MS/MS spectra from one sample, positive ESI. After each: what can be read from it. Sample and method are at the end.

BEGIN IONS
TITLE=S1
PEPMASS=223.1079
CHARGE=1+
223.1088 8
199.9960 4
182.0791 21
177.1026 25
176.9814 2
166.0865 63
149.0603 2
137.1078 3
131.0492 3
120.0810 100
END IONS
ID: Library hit: Glycyl-L-phenylalanine; C11H14N2O3; [M+H]+; NCC(=O)NC(Cc1ccccc1)C(=O)O. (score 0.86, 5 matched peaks). It comes off at 62 s.
Fragment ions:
- 120.0810 C8H10N+ phenylalanine immonium
- 131.0492 C9H7O+ loss of C2H8N2O2
- 149.0603 C9H9O2+ (*C(Cc1ccccc1)C(=O)O)
- 166.0865 C9H12NO2+ (*NC(Cc1ccccc1)C(=O)O)
- 177.1026 C10H13N2O+ loss of CH2O2
- 223.1088 C11H15N2O3+ (precursor)

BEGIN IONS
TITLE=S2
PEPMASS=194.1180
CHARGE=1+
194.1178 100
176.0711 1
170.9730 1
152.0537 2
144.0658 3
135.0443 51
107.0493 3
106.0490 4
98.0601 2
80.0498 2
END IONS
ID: Composition C11H16NO2+; not identified further. (p = 1.00). It comes off at 63 s.
Fragment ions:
- 107.0493 C7H7O+ loss of C4H9NO
- 135.0443 C8H7O2+ loss of C3H9N
- 194.1178 C11H16NO2+ (precursor)

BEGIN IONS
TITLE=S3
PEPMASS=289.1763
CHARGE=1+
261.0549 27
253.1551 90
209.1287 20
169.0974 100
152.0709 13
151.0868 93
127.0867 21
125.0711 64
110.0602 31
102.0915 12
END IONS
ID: Ion C13H25N2O5+, likely [M+H]+ of C13H24N2O5; structure open. (p = 0.99). It comes off at 66 s.
Fragment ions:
- 102.0915 C5H12NO+
- 110.0602 C6H8NO+
- 125.0711 C6H9N2O+
- 127.0867 C6H11N2O+
- 151.0868 C8H11N2O+
- 152.0709 C8H10NO2+
- 169.0974 C8H13N2O2+
- 209.1287 C11H17N2O2+ loss of C2H8O3
- 253.1551 C13H21N2O3+ loss of 2 H2O

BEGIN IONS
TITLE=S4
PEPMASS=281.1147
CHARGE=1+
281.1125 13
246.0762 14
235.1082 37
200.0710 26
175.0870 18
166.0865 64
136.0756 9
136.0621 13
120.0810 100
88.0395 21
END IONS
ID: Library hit: Asp-Phe; C13H16N2O5; [M+H]+; NC(CC(=O)O)C(O)=NC(Cc1ccccc1)C(=O)O. It comes off at 67 s.
Fragment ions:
- 88.0395 C3H6NO2+
- 120.0810 C8H10N+ phenylalanine immonium
- 166.0865 C9H12NO2+
- 175.0870 C10H11N2O+
- 200.0710 C12H10NO2+ loss of CH7NO3
- 235.1082 C12H15N2O3+ loss of CH2O2
- 246.0762 C13H12NO4+ loss of H2O + NH3
- 281.1125 C13H17N2O5+ (precursor)

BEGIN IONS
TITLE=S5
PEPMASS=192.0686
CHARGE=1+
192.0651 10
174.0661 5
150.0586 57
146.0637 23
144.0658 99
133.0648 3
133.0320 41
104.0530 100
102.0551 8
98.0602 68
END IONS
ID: [M+H]+ of N-acetyl-dl-methionine (C7H13NO3S); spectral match. CSCCC(N=C(C)O)C(=O)O The spectrum does not separate it from CCCC(=O)NC(CS)C(=O)O. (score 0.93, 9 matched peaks). It comes off at 68 s.
Fragment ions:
- 98.0602 C5H8NO+ loss of C2H6O2S
- 102.0551 C4H8NO2+ loss of C3H6OS
- 104.0530 C4H10NS+ loss of C3H4O3
- 133.0320 C5H9O2S+ loss of C2H5NO
- 144.0658 C6H10NO3+ loss of CH4S
- 146.0637 C6H12NOS+ loss of CH2O2
- 150.0586 C5H12NO2S+ loss of C2H2O

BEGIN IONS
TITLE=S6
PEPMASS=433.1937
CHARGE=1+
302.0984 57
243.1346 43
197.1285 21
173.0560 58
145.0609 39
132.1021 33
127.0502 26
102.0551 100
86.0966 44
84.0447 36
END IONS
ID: Ion C17H29N4O9+, likely [M+H]+ of C17H28N4O9; structure open. Likely class: Polypeptides. (p = 0.90). It comes off at 73 s.
Fragment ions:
- 84.0447 C4H6NO+
- 86.0966 C5H12N+
- 102.0551 C4H8NO2+
- 127.0502 C5H7N2O2+
- 132.1021 C6H14NO2+
- 145.0609 C5H9N2O3+
- 173.0560 C6H9N2O4+
- 197.1285 C10H17N2O2+
- 243.1346 C11H19N2O4+
- 302.0984 C11H16N3O7+

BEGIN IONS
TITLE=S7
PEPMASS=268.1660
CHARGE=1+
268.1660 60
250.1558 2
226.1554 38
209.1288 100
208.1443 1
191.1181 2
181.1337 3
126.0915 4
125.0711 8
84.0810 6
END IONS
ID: Composition C13H22N3O3+; not identified further. Likely class: Carboxylic acids and derivatives. (p = 1.00). It comes off at 75 s.
Fragment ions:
- 84.0810 C5H10N+
- 125.0711 C6H9N2O+
- 209.1288 C11H17N2O2+ loss of C2H5NO
- 226.1554 C11H20N3O2+ loss of C2H2O
- 268.1660 C13H22N3O3+ (precursor)

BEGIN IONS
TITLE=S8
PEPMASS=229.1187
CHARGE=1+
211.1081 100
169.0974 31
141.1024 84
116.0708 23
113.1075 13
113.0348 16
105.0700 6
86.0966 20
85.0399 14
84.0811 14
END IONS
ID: Ion C10H17N2O4+, likely [M+H]+ of C10H16N2O4; structure open. Likely class: Carboxylic acids and derivatives. (p = 0.98). It comes off at 76 s.
Fragment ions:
- 84.0811 C5H10N+
- 85.0399 C3H5N2O+
- 86.0966 C5H12N+
- 105.0700 C8H9+
- 113.0348 C4H5N2O2+
- 113.1075 C6H13N2+
- 116.0708 C5H10NO2+
- 141.1024 C7H13N2O+ loss of C3H4O3
- 169.0974 C8H13N2O2+ loss of C2H4O2
- 211.1081 C10H15N2O3+ loss of H2O
Chance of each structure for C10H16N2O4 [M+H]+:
- CC(C)CC1NC(=O)C(CC(=O)O)NC1=O (21%)
- 2-(5-butan-2-yl-3,6-dioxopiperazin-2-yl)acetic acid, CCC(C)C1NC(=O)C(CC(=O)O)NC1=O (in silico) (4%)
- other (75%)

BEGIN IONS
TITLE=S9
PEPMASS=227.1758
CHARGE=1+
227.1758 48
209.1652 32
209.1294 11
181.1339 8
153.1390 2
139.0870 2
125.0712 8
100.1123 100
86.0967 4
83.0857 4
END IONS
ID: Composition C12H23N2O2+; not identified further. (p = 1.00). It comes off at 78 s.
Fragment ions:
- 100.1123 C6H14N+
- 125.0712 C6H9N2O+
- 181.1339 C10H17N2O+ loss of C2H6O
- 209.1652 C12H21N2O+ loss of H2O
- 227.1758 C12H23N2O2+ (precursor)

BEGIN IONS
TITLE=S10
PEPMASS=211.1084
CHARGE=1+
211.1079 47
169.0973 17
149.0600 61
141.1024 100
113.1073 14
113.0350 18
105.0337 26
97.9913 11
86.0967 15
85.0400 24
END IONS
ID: Composition C10H15N2O3+; not identified further. Likely class: Carboxylic acids and derivatives. (p = 0.94). It comes off at 80 s.
Fragment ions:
- 85.0400 C3H5N2O+
- 86.0967 C5H12N+
- 105.0337 C7H5O+
- 113.0350 C4H5N2O2+ loss of C6H10O
- 113.1073 C6H13N2+ loss of C4H2O3
- 141.1024 C7H13N2O+ loss of C3H2O2
- 149.0600 C9H9O2+ loss of CH6N2O
- 169.0973 C8H13N2O2+ loss of C2H2O
- 211.1079 C10H15N2O3+ (precursor)

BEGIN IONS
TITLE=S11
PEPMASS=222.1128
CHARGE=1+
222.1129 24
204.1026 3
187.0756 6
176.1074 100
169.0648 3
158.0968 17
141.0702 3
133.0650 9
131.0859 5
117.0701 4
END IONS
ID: Ion C12H16NO3+, likely [M+H]+ of C12H15NO3; structure open. (p = 0.95). It comes off at 87 s.
Fragment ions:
- 117.0701 C9H9+
- 131.0859 C10H11+ loss of C2H5NO3
- 133.0650 C9H9O+ loss of C3H7NO2
- 158.0968 C11H12N+ loss of CH2O2 + H2O
- 176.1074 C11H14NO+ loss of CH2O2
- 187.0756 C12H11O2+ loss of H2O + NH3
- 222.1129 C12H16NO3+ (precursor)

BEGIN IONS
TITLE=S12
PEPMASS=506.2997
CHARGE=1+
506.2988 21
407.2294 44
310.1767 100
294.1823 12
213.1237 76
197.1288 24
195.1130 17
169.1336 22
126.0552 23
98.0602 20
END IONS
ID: Ion C25H40N5O6+, likely [M+H]+ of C25H39N5O6; structure open. (p = 0.97). It comes off at 96 s.
Fragment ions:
- 98.0602 C5H8NO+
- 126.0552 C6H8NO2+
- 169.1336 C9H17N2O+
- 195.1130 C10H15N2O2+
- 197.1288 C10H17N2O2+
- 213.1237 C10H17N2O3+
- 294.1823 C15H24N3O3+
- 310.1767 C15H24N3O4+
- 407.2294 C20H31N4O5+ loss of C5H9NO
- 506.2988 C25H40N5O6+ (precursor)
Chance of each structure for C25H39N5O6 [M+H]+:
- CC(C)C(N)C(=O)N1CCCC1C(=O)N1CCCC1C(=O)N1CCCC1C(=O)N1CCCC1C(=O)O (in silico) (20%)
- other (80%)

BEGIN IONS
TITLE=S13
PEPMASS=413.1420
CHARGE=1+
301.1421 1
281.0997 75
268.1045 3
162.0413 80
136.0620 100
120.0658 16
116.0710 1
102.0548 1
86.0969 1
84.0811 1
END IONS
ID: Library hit: N6-Threonylcarbamoyladenosine; C15H20N6O8; [M+H]+; CC(O)C(NC(=O)Nc1ncnc2c1ncn2C1OC(CO)C(O)C1O)C(=O)O. Stereochemistry is not determined. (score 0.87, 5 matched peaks). It comes off at 101 s.
Fragment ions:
- 102.0548 C4H8NO2+
- 120.0658 C4H10NO3+ (*NC(C(=O)O)C(C)O)
- 136.0620 C5H6N5+ protonated adenine
- 162.0413 C6H4N5O+
- 281.0997 C10H13N6O4+ (*n1cnc2c(NC(=O)NC(C(=O)O)C(C)O)ncnc21)

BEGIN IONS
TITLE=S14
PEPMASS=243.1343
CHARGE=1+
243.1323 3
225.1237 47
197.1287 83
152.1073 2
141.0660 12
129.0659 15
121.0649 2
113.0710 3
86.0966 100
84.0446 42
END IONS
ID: Composition C11H19N2O4+; not identified further. (p = 1.00). It comes off at 104 s.
Fragment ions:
- 84.0446 C4H6NO+
- 86.0966 C5H12N+
- 129.0659 C5H9N2O2+
- 141.0660 C6H9N2O2+
- 197.1287 C10H17N2O2+ loss of CH2O2
- 225.1237 C11H17N2O3+ loss of H2O
- 243.1323 C11H19N2O4+ (precursor)

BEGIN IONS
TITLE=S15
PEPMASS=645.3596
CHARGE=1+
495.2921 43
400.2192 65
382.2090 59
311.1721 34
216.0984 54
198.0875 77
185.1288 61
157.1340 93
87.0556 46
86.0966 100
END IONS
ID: Ion C27H49N8O10+, likely [M+H]+ of C27H48N8O10; structure open. (p = 0.90). It comes off at 111 s.
Fragment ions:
- 86.0966 C5H12N+
- 87.0556 C3H7N2O+
- 157.1340 C8H17N2O+
- 185.1288 C9H17N2O2+
- 198.0875 C8H12N3O3+
- 216.0984 C8H14N3O4+

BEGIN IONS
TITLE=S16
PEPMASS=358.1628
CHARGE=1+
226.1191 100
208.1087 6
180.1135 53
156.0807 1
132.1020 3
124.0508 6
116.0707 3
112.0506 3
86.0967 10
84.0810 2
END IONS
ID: Ion C15H24N3O7+, likely [M+H]+ of C15H23N3O7; structure open. (p = 0.96). It comes off at 117 s.
Fragment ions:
- 86.0967 C5H12N+
- 124.0508 C5H6N3O+
- 180.1135 C9H14N3O+
- 208.1087 C10H14N3O2+
- 226.1191 C10H16N3O3+

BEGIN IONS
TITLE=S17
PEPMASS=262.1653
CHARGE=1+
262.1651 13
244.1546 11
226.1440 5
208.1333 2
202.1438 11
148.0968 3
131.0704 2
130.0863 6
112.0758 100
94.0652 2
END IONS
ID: Ion C12H24NO5+, likely [M+H]+ of C12H23NO5; structure open. (p = 0.93). It comes off at 119 s.
Fragment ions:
- 112.0758 C6H10NO+
- 130.0863 C6H12NO2+
- 202.1438 C10H20NO3+ loss of C2H4O2
- 226.1440 C12H20NO3+ loss of 2 H2O
- 244.1546 C12H22NO4+ loss of H2O
- 262.1651 C12H24NO5+ (precursor)

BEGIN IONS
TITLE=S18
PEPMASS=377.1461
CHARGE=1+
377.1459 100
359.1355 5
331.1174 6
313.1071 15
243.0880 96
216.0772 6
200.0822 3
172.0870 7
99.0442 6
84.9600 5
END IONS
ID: Level 3: C17H20N4O6 | [M+H]+ | Riboflavin or isomer | Cc1cc2nc3c(O)nc(=O)nc-3n(CC(O)C(O)C(O)CO)c2cc1C. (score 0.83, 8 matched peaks). It comes off at 123 s.
Fragment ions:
- 99.0442 C5H7O2+
- 172.0870 C10H10N3+
- 200.0822 C11H10N3O+
- 216.0772 C11H10N3O2+
- 243.0880 C12H11N4O2+
- 359.1355 C17H19N4O5+ loss of H2O
- 377.1459 C17H21N4O6+ (precursor)

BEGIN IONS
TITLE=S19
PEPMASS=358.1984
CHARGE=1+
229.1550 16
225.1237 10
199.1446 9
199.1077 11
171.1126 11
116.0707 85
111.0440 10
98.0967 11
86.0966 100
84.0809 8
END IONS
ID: Ion C16H28N3O6+, likely [M+H]+ of C16H27N3O6; structure open. (p = 1.00). It comes off at 129 s.
Fragment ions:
- 84.0809 C5H10N+
- 86.0966 C5H12N+
- 98.0967 C6H12N+
- 111.0440 C6H7O2+
- 116.0707 C5H10NO2+
- 171.1126 C8H15N2O2+
- 199.1077 C9H15N2O3+
- 199.1446 C10H19N2O2+
- 225.1237 C11H17N2O3+
- 229.1550 C11H21N2O3+

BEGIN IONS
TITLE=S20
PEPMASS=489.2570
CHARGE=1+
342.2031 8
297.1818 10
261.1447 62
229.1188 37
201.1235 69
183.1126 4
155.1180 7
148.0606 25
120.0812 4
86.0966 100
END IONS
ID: Ion C21H37N4O9+, likely [M+H]+ of C21H36N4O9; structure open. Likely class: Polypeptides. (p = 0.99). It comes off at 131 s.
Fragment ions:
- 86.0966 C5H12N+
- 120.0812 C8H10N+
- 148.0606 C5H10NO4+
- 155.1180 C8H15N2O+
- 183.1126 C9H15N2O2+
- 201.1235 C9H17N2O3+
- 229.1188 C10H17N2O4+
- 261.1447 C11H21N2O5+
- 297.1818 C15H25N2O4+
- 342.2031 C16H28N3O5+

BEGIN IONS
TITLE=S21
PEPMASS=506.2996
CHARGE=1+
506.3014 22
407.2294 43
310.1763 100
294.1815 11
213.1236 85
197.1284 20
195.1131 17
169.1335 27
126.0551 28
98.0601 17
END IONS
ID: Ion C25H40N5O6+, likely [M+H]+ of C25H39N5O6; structure open. (p = 0.97). It comes off at 136 s.
Fragment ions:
- 98.0601 C5H8NO+
- 126.0551 C6H8NO2+
- 169.1335 C9H17N2O+
- 195.1131 C10H15N2O2+
- 197.1284 C10H17N2O2+
- 213.1236 C10H17N2O3+
- 294.1815 C15H24N3O3+
- 310.1763 C15H24N3O4+
- 407.2294 C20H31N4O5+ loss of C5H9NO
- 506.3014 C25H40N5O6+ (precursor)
Chance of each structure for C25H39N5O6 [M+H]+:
- CC(C)C(N)C(=O)N1CCCC1C(=O)N1CCCC1C(=O)N1CCCC1C(=O)N1CCCC1C(=O)O (in silico) (20%)
- other (80%)

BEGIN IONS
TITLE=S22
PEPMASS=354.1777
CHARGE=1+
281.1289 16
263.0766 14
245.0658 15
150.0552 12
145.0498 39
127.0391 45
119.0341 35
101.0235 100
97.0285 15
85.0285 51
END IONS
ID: Ion C14H28NO9+, likely [M+NH4]+ of C14H24O9; structure open. (p = 0.95). It comes off at 140 s.
Fragment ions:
- 85.0285 C4H5O2+
- 97.0285 C5H5O2+
- 101.0235 C4H5O3+
- 119.0341 C4H7O4+
- 127.0391 C6H7O3+
- 145.0498 C6H9O4+
- 150.0552 C8H8NO2+

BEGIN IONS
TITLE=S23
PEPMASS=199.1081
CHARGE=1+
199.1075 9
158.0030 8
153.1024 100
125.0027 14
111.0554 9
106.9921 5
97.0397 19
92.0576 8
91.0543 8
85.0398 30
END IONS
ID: Ion C9H15N2O3+, likely [M+H]+ of C9H14N2O3; structure open. (p = 0.94). It comes off at 141 s.
Fragment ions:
- 85.0398 C3H5N2O+
- 91.0543 C7H7+
- 97.0397 C4H5N2O+
- 111.0554 C5H7N2O+ loss of C4H8O2
- 153.1024 C8H13N2O+ loss of CH2O2
- 199.1075 C9H15N2O3+ (precursor)
Chance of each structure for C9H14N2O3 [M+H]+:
- 2-[(2-isocyanoacetyl)amino]-4-methylpentanoic acid, [C-]#[N+]CC(=O)NC(CC(C)C)C(=O)O (25%)
- 4-methyl-2-(2-oxo-1H-imidazol-3-yl)pentanoic acid, CC(C)CC(C(=O)O)n1cc[nH]c1=O (7%)
- other (68%)

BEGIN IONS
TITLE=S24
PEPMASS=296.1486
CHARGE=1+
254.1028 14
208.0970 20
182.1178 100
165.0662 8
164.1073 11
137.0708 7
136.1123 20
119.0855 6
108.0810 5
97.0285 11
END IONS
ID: Composition C15H22NO5+; not identified further. (p = 0.99). It comes off at 146 s.
Fragment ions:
- 97.0285 C5H5O2+
- 108.0810 C7H10N+
- 119.0855 C9H11+
- 136.1123 C9H14N+
- 164.1073 C10H14NO+
- 182.1178 C10H16NO2+
- 208.0970 C11H14NO3+ loss of C4H8O2
- 254.1028 C12H16NO5+ loss of C3H6

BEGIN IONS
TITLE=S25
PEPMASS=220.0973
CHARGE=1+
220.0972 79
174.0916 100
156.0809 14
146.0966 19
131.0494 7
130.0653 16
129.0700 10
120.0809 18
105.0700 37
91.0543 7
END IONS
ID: Composition C12H14NO3+; not identified further. (p = 0.98). It comes off at 146 s.
Fragment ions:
- 91.0543 C7H7+
- 105.0700 C8H9+
- 120.0809 C8H10N+
- 129.0700 C10H9+ loss of C2H5NO3
- 130.0653 C9H8N+ loss of C3H6O3
- 131.0494 C9H7O+ loss of C3H7NO2
- 146.0966 C10H12N+ loss of C2H2O3
- 156.0809 C11H10N+ loss of CH2O2 + H2O
- 174.0916 C11H12NO+ loss of CH2O2
- 220.0972 C12H14NO3+ (precursor)

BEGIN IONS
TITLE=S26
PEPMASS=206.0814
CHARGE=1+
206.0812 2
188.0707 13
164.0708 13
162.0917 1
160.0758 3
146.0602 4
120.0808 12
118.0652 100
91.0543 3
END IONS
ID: Ion C11H12NO3+, likely [M+H]+ of C11H11NO3; structure open. (p = 0.86). It comes off at 147 s.
Fragment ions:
- 118.0652 C8H8N+ loss of C3H4O3
- 120.0808 C8H10N+ loss of C3H2O3
- 146.0602 C9H8NO+ loss of C2H4O2
- 164.0708 C9H10NO2+ loss of C2H2O
- 188.0707 C11H10NO2+ loss of H2O
- 206.0812 C11H12NO3+ (precursor)
Chance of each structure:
- 2-acetamido-3-phenylprop-2-enoic acid, CC(=O)NC(=Cc1ccccc1)C(=O)O as [M+H]+ (16%)
- 2-acetamido-3-hydroxy-3-phenylpropanoic acid, CC(=O)NC(C(=O)O)C(O)c1ccccc1 as [M+H-H2O]+ (4%)
- 3-acetamido-2-phenylprop-2-enoic acid, CC(=O)NC=C(C(=O)O)c1ccccc1 as [M+H]+ (3%)
- other (77%)

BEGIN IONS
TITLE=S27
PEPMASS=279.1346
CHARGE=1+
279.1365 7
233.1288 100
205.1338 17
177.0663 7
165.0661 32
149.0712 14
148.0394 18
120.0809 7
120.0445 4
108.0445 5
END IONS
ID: Composition C14H19N2O4+; not identified further. (p = 0.99). It comes off at 149 s.
Fragment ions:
- 108.0445 C6H6NO+
- 120.0809 C8H10N+
- 148.0394 C8H6NO2+
- 149.0712 C8H9N2O+
- 165.0661 C8H9N2O2+
- 177.0663 C9H9N2O2+
- 205.1338 C12H17N2O+ loss of C2H2O3
- 233.1288 C13H17N2O2+ loss of CH2O2
- 279.1365 C14H19N2O4+ (precursor)

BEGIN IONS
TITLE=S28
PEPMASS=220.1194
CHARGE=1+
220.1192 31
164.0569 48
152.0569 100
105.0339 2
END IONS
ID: Ion C10H14N5O+, likely [M+H]+ of C10H13N5O; structure open. (p = 0.93). It comes off at 151 s.
Fragment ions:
- 152.0569 C5H6N5O+ loss of C5H8
- 164.0569 C6H6N5O+ loss of C4H8
- 220.1192 C10H14N5O+ (precursor)

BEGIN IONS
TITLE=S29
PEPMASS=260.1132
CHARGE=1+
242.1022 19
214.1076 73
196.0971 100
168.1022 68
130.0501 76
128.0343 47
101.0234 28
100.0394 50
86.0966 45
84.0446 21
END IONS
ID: Ion C11H18NO6+, likely [M+H]+ of C11H17NO6; structure open. Likely class: Carboxylic acids and derivatives. (p = 0.99). It comes off at 151 s.
Fragment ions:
- 84.0446 C4H6NO+
- 86.0966 C5H12N+
- 100.0394 C4H6NO2+
- 101.0234 C4H5O3+
- 128.0343 C5H6NO3+
- 130.0501 C5H8NO3+
- 168.1022 C9H14NO2+ loss of C2H4O4
- 196.0971 C10H14NO3+ loss of CH2O2 + H2O
- 214.1076 C10H16NO4+ loss of CH2O2
- 242.1022 C11H16NO5+ loss of H2O
Chance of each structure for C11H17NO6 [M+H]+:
- CC(C)CC(NC(=O)C(=O)CCC(=O)O)C(=O)O (in silico) (7%)
- CCC(C)C(NC(=O)C(=O)CCC(=O)O)C(=O)O (in silico) (4%)
- other (89%)

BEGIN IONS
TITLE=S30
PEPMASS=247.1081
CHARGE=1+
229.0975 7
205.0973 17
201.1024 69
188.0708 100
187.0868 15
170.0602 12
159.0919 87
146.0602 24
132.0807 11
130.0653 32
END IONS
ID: Neutral formula C13H14N2O3 ([M+H]+); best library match N-Acetyltryptophan, SMILES CC(=O)NC(Cc1c[nH]c2ccccc12)C(=O)O. It comes off at 152 s.
Fragment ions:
- 130.0653 C9H8N+ indolylmethyl (quinolinium)
- 132.0807 C9H10N+ (*Cc1c[nH]c2ccccc12)
- 146.0602 C9H8NO+
- 159.0919 C10H11N2+ tryptophan immonium
- 170.0602 C11H8NO+ loss of C2H7NO2
- 187.0868 C11H11N2O+ loss of C2H4O2
- 188.0708 C11H10NO2+ (*C(Cc1c[nH]c2ccccc12)C(=O)O)
- 201.1024 C12H13N2O+ loss of CH2O2
- 205.0973 C11H13N2O2+ loss of C2H2O
- 229.0975 C13H13N2O2+ loss of H2O

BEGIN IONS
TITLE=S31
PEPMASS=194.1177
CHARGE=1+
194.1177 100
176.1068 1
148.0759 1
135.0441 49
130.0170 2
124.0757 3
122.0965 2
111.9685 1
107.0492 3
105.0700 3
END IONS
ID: Composition C11H16NO2+; not identified further. (p = 1.00). It comes off at 153 s.
Fragment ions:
- 105.0700 C8H9+ loss of C3H7NO2
- 107.0492 C7H7O+ loss of C4H9NO
- 122.0965 C8H12N+ loss of C3H4O2
- 124.0757 C7H10NO+ loss of C4H6O
- 135.0441 C8H7O2+ loss of C3H9N
- 194.1177 C11H16NO2+ (precursor)

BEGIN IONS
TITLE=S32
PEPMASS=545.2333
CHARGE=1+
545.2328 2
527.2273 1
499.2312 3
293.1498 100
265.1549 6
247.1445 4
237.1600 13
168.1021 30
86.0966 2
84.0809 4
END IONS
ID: Not annotated. It comes off at 154 s.

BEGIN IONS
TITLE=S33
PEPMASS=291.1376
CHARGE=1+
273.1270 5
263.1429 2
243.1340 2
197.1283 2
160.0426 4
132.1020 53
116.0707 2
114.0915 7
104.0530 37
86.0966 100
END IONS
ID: Ion C12H23N2O4S+, likely [M+H]+ of C12H22N2O4S; structure open. (p = 0.99). It comes off at 155 s.
Fragment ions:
- 86.0966 C5H12N+
- 104.0530 C4H10NS+
- 114.0915 C6H12NO+
- 132.1020 C6H14NO2+
- 160.0426 C6H10NO2S+
- 273.1270 C12H21N2O3S+ loss of H2O
Chance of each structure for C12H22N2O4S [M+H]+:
- CSCCC(NC=O)C(=O)NC(CC(C)C)C(=O)O (15%)
- CCC(C)C(NC(=O)C(CCSC)NC=O)C(=O)O (in silico) (4%)
- other (81%)

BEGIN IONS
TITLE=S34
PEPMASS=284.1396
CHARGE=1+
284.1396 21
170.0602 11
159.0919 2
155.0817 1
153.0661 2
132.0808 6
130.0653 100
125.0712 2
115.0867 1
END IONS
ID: Putatively cyclo(L-Trp-L-Pro) (C16H17N3O2, [M+H]+): O=C1NC(Cc2c[nH]c3ccccc23)C(=O)N2CCCC12. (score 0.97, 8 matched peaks). It comes off at 155 s.
Fragment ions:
- 115.0867 C5H11N2O+
- 125.0712 C6H9N2O+
- 130.0653 C9H8N+ indolylmethyl (quinolinium)
- 132.0808 C9H10N+ (*Cc1c[nH]c2ccccc12)
- 153.0661 C7H9N2O2+ (*C1NC(=O)C2CCCN2C1=O)
- 155.0817 C7H11N2O2+ (*C1NC(=O)C2CCCN2C1=O)
- 159.0919 C10H11N2+ tryptophan immonium
- 170.0602 C11H8NO+
- 284.1396 C16H18N3O2+ (precursor)

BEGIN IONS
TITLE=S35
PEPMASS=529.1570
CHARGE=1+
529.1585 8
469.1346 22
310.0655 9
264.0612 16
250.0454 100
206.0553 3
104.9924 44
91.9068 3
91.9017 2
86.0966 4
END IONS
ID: Unassigned. It comes off at 162 s.

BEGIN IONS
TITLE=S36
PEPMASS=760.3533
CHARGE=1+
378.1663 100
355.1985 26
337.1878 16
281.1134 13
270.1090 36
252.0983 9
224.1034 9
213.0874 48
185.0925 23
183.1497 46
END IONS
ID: Unassigned. It comes off at 170 s.

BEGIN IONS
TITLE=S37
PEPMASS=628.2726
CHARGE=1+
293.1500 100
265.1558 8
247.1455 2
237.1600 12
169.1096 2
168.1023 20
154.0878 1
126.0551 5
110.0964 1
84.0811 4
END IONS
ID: Unassigned. It comes off at 183 s.

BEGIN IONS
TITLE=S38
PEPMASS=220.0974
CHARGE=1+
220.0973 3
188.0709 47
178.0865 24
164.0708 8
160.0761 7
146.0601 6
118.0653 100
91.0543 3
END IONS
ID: Composition C12H14NO3+; not identified further. (p = 1.00). It comes off at 183 s.
Fragment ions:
- 118.0653 C8H8N+
- 146.0601 C9H8NO+ loss of C3H6O2
- 160.0761 C10H10NO+ loss of C2H4O2
- 164.0708 C9H10NO2+ loss of C3H4O
- 178.0865 C10H12NO2+ loss of C2H2O
- 188.0709 C11H10NO2+ loss of CH4O
- 220.0973 C12H14NO3+ (precursor)

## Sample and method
Source: Bacillus subtilis
MS platform: Q Exactive
Data set: Bacillus-Fungus interaction IV
